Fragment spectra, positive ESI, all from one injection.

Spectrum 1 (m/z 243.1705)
tall [above 40% of base peak]:
226.144 [C12H20NO3+], 198.149 [C11H20NO2+]
medium [10-40%]:
98.096 [C6H12N+], 116.107 [C6H14NO+], 81.070 [C6H9+]
short [below 10%]:
128.071 [C6H10NO2+], 99.080 [C6H11O+], 243.171 [precursor], 100.076 [C5H10NO+], 111.044 [C6H7O2+], 208.133, 114.091, 97.065, 164.143, 85.065, 179.107, 123.080, 207.101, 83.049, 107.086, 225.162, 119.086
Call: Composition C12H23N2O3+; not identified further. Estimated probability 1.00. tR 262 s.
Candidates for C12H22N2O3 [M+H]+, with the chance of each: NC(=O)CCCCC(=O)NCCCCCC=O (in silico) 0.11; other 0.89

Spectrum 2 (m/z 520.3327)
tall [above 40% of base peak]:
89.060 [C4H9O2+ (piece *CCOCCO)], 133.086 [C6H13O3+ (piece *CCOCCOCCO)]
medium [10-40%]:
177.112 [C8H17O4+ (piece *CCOCCOCCOCCO)], 503.306 [C22H47O12+]
short [below 10%]:
87.044 [C4H7O2+], 131.070 [C6H11O3+], 221.139 [C10H21O5+ (piece *CCOCCOCCOCCOCCO)], 175.097 [C8H15O4+], 283.175, 459.280, 117.091, 239.149, 415.255, 107.070
Call: Level 2: undecaethylene glycol | C22H46O12 | [M+NH4]+ | OCCOCCOCCOCCOCCOCCOCCOCCOCCOCCOCCO. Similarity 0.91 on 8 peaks. tR 258 s.

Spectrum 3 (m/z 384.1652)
tall [above 40% of base peak]:
349.129 [C18H21O7+], 367.139 [C18H23O8+], 303.123 [C17H19O5+], 331.118 [C18H19O6+], 210.149 [C12H20NO2+], 321.134 [C17H21O6+]
medium [10-40%]:
349.165, 331.155, 285.112 [C17H17O4+], 257.117 [C16H17O3+], 285.149, 355.223, 275.128 [C16H19O4+], 384.166 [precursor], 367.177, 303.159, 313.144, 229.122 [C15H17O2+], 243.102 [C15H15O3+], 366.157, 215.107 [C14H15O2+], 259.133 [C16H19O3+]
Call: Composition C18H26NO8+; not identified further. Estimated probability 1.00. tR 257 s.

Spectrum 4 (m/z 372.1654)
tall [above 40% of base peak]:
196.133 [C11H18NO2+]
medium [10-40%]:
323.197, 210.149 [C12H20NO2+], 228.159 [C12H22NO3+], 114.055, 337.127 [C17H21O7+], 355.222, 291.122 [C16H19O5+], 100.112, 319.117 [C17H19O6+], 245.185, 355.138 [C17H23O8+], 168.138 [C10H18NO+]
short [below 10%]:
129.055 [C6H9O3+], 309.133 [C16H21O6+], 273.112 [C16H17O4+], 340.223, 182.154 [C11H20NO+], 128.071, 101.060 [C5H9O2+], 319.154, 245.117 [C15H17O3+]
Call: Composition C17H26NO8+; not identified further. Estimated probability 0.99. tR 262 s.

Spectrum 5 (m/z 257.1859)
tall [above 40% of base peak]:
98.096 [C6H12N+]
medium [10-40%]:
208.133 [C12H18NO2+], 240.159 [C13H22NO3+], 212.164 [C12H22NO2+]
short [below 10%]:
128.070 [C6H10NO2+], 81.070 [C6H9+], 100.076 [C5H10NO+], 111.044 [C6H7O2+], 180.138 [C11H18NO+], 222.149 [C13H20NO2+], 225.160 [C12H21N2O2+], 130.123, 83.049, 190.123
Call: Likely formula C13H24N2O3 ([M+H]+, ion C13H25N2O3+). Estimated probability 0.89. tR 262 s.

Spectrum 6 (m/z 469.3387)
tall [above 40% of base peak]:
469.339 [precursor], 451.329 [C24H43N4O4+]
medium [10-40%]:
100.112 [C6H14N+], 226.144 [C12H20NO3+], 209.165 [C12H21N2O+]
short [below 10%]:
433.318 [C24H41N4O3+], 210.149 [C12H20NO2+], 208.133 [C12H18NO2+], 243.171 [C12H23N2O3+], 226.192 [C12H24N3O+], 180.138 [C11H18NO+], 227.176 [C12H23N2O2+], 207.150 [C12H19N2O+], 423.333 [C23H43N4O3+], 126.091 [C7H12NO+], 197.165 [C11H21N2O+], 182.154 [C11H20NO+], 156.065 [C7H10NO3+], 83.086 [C6H11+], 114.091 [C6H12NO+], 434.147, 225.160 [C12H21N2O2+]
Call: Likely formula C24H44N4O5 ([M+H]+, ion C24H45N4O5+). Likely class: Lactams. Estimated probability 0.96. tR 261 s.

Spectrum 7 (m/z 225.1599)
tall [above 40% of base peak]:
98.096 [C6H12N+]
medium [10-40%]:
208.133 [C12H18NO2+], 180.138 [C11H18NO+], 128.071 [C6H10NO2+], 100.076 [C5H10NO+], 225.160 [precursor]
short [below 10%]:
183.149 [C10H19N2O+], 166.123 [C10H16NO+], 111.044 [C6H7O2+], 96.044, 99.044, 207.136, 107.086, 119.086, 165.091, 137.096, 179.107, 189.127, 207.102, 161.096, 149.096, 123.080
Call: Composition C12H21N2O2+; not identified further. Estimated probability 0.99. tR 261 s.

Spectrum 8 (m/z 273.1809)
tall [above 40% of base peak]:
114.091 [C6H12NO+], 256.154 [C13H22NO4+], 224.128 [C12H18NO3+], 96.081 [C6H10N+], 206.118 [C12H16NO2+]
medium [10-40%]:
129.091 [C7H13O2+], 228.160 [C12H22NO3+], 128.071 [C6H10NO2+], 146.118 [C7H16NO2+], 273.182 [precursor], 178.123 [C11H16NO+], 100.076 [C5H10NO+], 111.044 [C6H7O2+]
short [below 10%]:
241.155 [C12H21N2O3+], 213.160 [C11H21N2O2+], 180.138 [C11H18NO+], 97.065 [C6H9O+], 83.049 [C5H7O+], 128.107, 101.060, 177.091, 242.139
Call: Likely formula C13H24N2O4 ([M+H]+, ion C13H25N2O4+). Likely class: Fatty Acyls. Estimated probability 0.96. tR 257 s.
Candidates for C13H24N2O4 [M+H]+, with the chance of each: COC(=O)CCCCCNC(=O)CCCCC(N)=O (in silico) 0.19; other 0.81

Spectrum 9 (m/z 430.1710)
tall [above 40% of base peak]:
395.134 [C19H23O9+], 349.128 [C18H21O7+], 377.123 [C19H21O8+], 331.118 [C18H19O6+], 377.161, 367.139 [C18H23O8+]
medium [10-40%]:
303.123 [C17H19O5+], 359.150, 413.141, 359.112 [C19H19O7+], 395.173, 331.155, 285.113 [C17H17O4+], 289.107 [C16H17O5+], 349.165, 335.113 [C17H19O7+], 321.134 [C17H21O6+], 313.107 [C18H17O5+], 317.102 [C17H17O6+], 313.144, 89.060 [C4H9O2+], 275.128 [C16H19O4+]
Call: Likely formula C19H24O10 ([M+NH4]+, ion C19H28NO10+). Estimated probability 0.98. tR 259 s.

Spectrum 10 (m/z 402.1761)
tall [above 40% of base peak]:
367.139 [C18H23O8+], 349.128 [C18H21O7+], 321.133 [C17H21O6+], 303.123 [C17H19O5+], 339.144 [C17H23O7+]
medium [10-40%]:
331.118 [C18H19O6+], 103.039 [C4H7O3+], 385.149 [C18H25O9+], 275.128 [C16H19O4+], 367.101, 307.118 [C16H19O6+], 261.112 [C15H17O4+], 321.097 [C16H17O7+], 285.112 [C17H17O4+], 349.165, 257.117 [C16H17O3+], 289.107 [C16H17O5+], 331.154, 243.102 [C15H15O3+], 339.107 [C16H19O8+], 293.138 [C16H21O5+], 367.176
Call: Likely formula C18H24O9 ([M+NH4]+, ion C18H28NO9+). Estimated probability 0.98. tR 262 s.

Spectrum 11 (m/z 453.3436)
tall [above 40% of base peak]:
453.343 [precursor], 435.333 [C24H43N4O3+], 209.165 [C12H21N2O+]
medium [10-40%]:
322.249 [C18H32N3O2+], 114.091 [C6H12NO+], 96.081 [C6H10N+], 226.191 [C12H24N3O+], 228.160 [C12H22NO3+]
short [below 10%]:
113.107 [C6H13N2+], 227.175 [C12H23N2O2+], 340.260 [C18H34N3O3+], 339.275 [C18H35N4O2+], 321.265, 208.181, 210.149, 115.075, 341.244, 79.054
Call: Composition C24H45N4O4+; not identified further. Likely class: Lactams. Estimated probability 0.99. tR 260 s.

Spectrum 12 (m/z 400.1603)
tall [above 40% of base peak]:
365.123 [C18H21O8+], 347.149, 365.161, 319.118 [C17H19O6+], 347.112 [C18H19O7+], 337.128 [C17H21O7+], 383.134 [C18H23O9+], 301.143
medium [10-40%]:
301.107 [C17H17O5+], 319.154, 329.138, 273.112 [C16H17O4+], 383.172, 291.123 [C16H19O5+], 229.122 [C15H17O2+], 305.102 [C16H17O6+], 259.097 [C15H15O4+], 259.133 [C16H19O3+], 283.133, 245.117 [C15H17O3+], 329.102 [C18H17O6+], 227.107 [C15H15O2+]
Call: Likely formula C18H22O9 ([M+NH4]+, ion C18H26NO9+). Estimated probability 0.99. tR 263 s.

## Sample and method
Source given for the study: environmental samples
Mass spectrometer: Q Exactive
Preparation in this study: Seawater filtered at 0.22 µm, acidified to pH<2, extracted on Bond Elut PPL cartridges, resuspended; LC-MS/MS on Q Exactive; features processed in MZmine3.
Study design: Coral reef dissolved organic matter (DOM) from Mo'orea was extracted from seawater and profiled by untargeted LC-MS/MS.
Setting: coral reef, Mo'orea
Material: seawater DOM (PPL extract)
Method: Q Exactive LC-MS/MS, PPL extract
Dataset: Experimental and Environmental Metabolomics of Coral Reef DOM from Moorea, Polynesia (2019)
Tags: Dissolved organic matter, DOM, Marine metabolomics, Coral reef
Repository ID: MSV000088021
